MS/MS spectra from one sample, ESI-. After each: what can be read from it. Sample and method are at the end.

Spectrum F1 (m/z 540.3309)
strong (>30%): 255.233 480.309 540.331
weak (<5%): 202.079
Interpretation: Main product ions: 480.309 C23H47NO7P-, 255.233 C16H31O2-. Composition C25H51NO9P-; not identified further. Class: Glycerophospholipids.

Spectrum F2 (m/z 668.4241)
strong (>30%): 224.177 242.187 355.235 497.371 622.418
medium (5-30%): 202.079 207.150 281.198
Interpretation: Composition C33H58N5O9-; not identified further. Class: Peptidomimetics.

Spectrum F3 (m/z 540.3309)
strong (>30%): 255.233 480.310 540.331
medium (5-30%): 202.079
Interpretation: Main product ions: 480.310 C23H47NO7P-, 255.233 C16H31O2-. Composition C25H51NO9P-; not identified further. Class: Glycerophospholipids.

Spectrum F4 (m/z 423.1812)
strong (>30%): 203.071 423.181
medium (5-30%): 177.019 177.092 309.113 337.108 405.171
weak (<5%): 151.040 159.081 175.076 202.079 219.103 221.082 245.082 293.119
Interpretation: Peaks explained: 337.108 C20H17O5-, 309.113 C19H17O4-, 203.071 C12H11O3-. C25H27O6-; most likely C25H28O6 as [M-H]-. No structure assigned.
Possible structures for C25H28O6 [M-H]- (probability): C=C(C)C1COc2c(C)cc(O)c(C(=O)c3c(O)ccc(CC=C(C)C)c3O)c2C1O (0.24); Arugosin C, CC(C)=CCc1ccc2c(c1O)C(=O)c1c(O)cc(C)c3c1C(O2)C(C(C)(C)O)CO3 (0.19); arugosin A (hydroxy-aldehyde form), CC(C)=CCOc1c(C)cc(O)c(C(=O)c2c(O)ccc(CC=C(C)C)c2O)c1C=O (0.05); arugosin A (lactol form), CC(C)=CCOc1c(C)cc(O)c2c1C(O)Oc1ccc(CC=C(C)C)c(O)c1C2=O (0.03); something else (0.49)

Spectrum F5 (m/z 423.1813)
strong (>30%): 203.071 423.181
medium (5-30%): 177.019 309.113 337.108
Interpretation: Main product ions: 337.108 C20H17O5-, 309.113 C19H17O4-, 203.071 C12H11O3-, 177.019 C9H5O4-. C25H27O6-; most likely C25H28O6 as [M-H]-. No structure assigned.
Possible structures for C25H28O6 [M-H]- (probability): C=C(C)C1COc2c(C)cc(O)c(C(=O)c3c(O)ccc(CC=C(C)C)c3O)c2C1O (0.13); arugosin A (hydroxy-aldehyde form), CC(C)=CCOc1c(C)cc(O)c(C(=O)c2c(O)ccc(CC=C(C)C)c2O)c1C=O (0.13); arugosin A (lactol form), CC(C)=CCOc1c(C)cc(O)c2c1C(O)Oc1ccc(CC=C(C)C)c(O)c1C2=O (0.10); C=C(C)CCc1ccc(O)c2c1OC(O)c1c(OCC=C(C)C)c(C)cc(O)c1C2=O (0.07); something else (0.57)

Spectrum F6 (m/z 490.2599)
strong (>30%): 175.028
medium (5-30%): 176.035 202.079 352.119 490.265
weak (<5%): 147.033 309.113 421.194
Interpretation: Fragment formulas: 352.119 C20H18NO5-, 309.113 C19H17O4-, 176.035 C9H6NO3-. C30H36NO5-; most likely C30H37NO5 as [M-H]-. No structure assigned.

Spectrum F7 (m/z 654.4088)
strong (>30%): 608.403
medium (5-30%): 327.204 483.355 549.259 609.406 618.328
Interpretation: Fragments: 608.403 C31H54N5O7-, 327.204 C15H27N4O4-. Composition C32H56N5O9-; not identified further. Class: Peptidomimetics.

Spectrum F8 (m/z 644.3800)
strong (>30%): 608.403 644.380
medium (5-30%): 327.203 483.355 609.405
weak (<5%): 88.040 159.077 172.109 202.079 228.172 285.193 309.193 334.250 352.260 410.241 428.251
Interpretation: Fragments: 608.403 C31H54N5O7-, 483.355 C25H47N4O5-, 334.250 C19H32N3O2-, 327.203 C15H27N4O4-, 309.193 C15H25N4O3-, 88.040 C3H6NO2-. C31H55ClN5O7-; most likely C31H55N5O7 as [M+Cl]-. No structure assigned. Class: Peptidomimetics.

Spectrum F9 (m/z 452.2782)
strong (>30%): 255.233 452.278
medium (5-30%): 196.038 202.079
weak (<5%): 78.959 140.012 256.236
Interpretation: [M-H]- of LPE 16:0, C21H44NO7P (rule-based lipid annotation).

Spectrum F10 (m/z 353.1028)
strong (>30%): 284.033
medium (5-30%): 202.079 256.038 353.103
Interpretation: C20H17O6-; most likely C20H18O6 as [M-H]-. No structure assigned.

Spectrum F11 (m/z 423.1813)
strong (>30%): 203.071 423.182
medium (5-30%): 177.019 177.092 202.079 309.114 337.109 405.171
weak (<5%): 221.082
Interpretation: Assigned ions: 405.171 C25H25O5-, 337.109 C20H17O5-, 309.114 C19H17O4-, 203.071 C12H11O3-, 177.092 C11H13O2-, 177.019 C9H5O4-. C25H27O6-; most likely C25H28O6 as [M-H]-. No structure assigned.
Possible structures for C25H28O6 [M-H]- (probability): C=C(C)C1COc2c(C)cc(O)c(C(=O)c3c(O)ccc(CC=C(C)C)c3O)c2C1O (0.24); Arugosin C, CC(C)=CCc1ccc2c(c1O)C(=O)c1c(O)cc(C)c3c1C(O2)C(C(C)(C)O)CO3 (0.19); arugosin A (hydroxy-aldehyde form), CC(C)=CCOc1c(C)cc(O)c(C(=O)c2c(O)ccc(CC=C(C)C)c2O)c1C=O (0.05); arugosin A (lactol form), CC(C)=CCOc1c(C)cc(O)c2c1C(O)Oc1ccc(CC=C(C)C)c(O)c1C2=O (0.03); something else (0.49)

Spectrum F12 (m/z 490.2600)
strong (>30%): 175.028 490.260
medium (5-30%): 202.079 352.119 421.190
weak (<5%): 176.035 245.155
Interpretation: Fragments: 352.119 C20H18NO5-, 176.035 C9H6NO3-. C30H36NO5-; most likely C30H37NO5 as [M-H]-. No structure assigned.
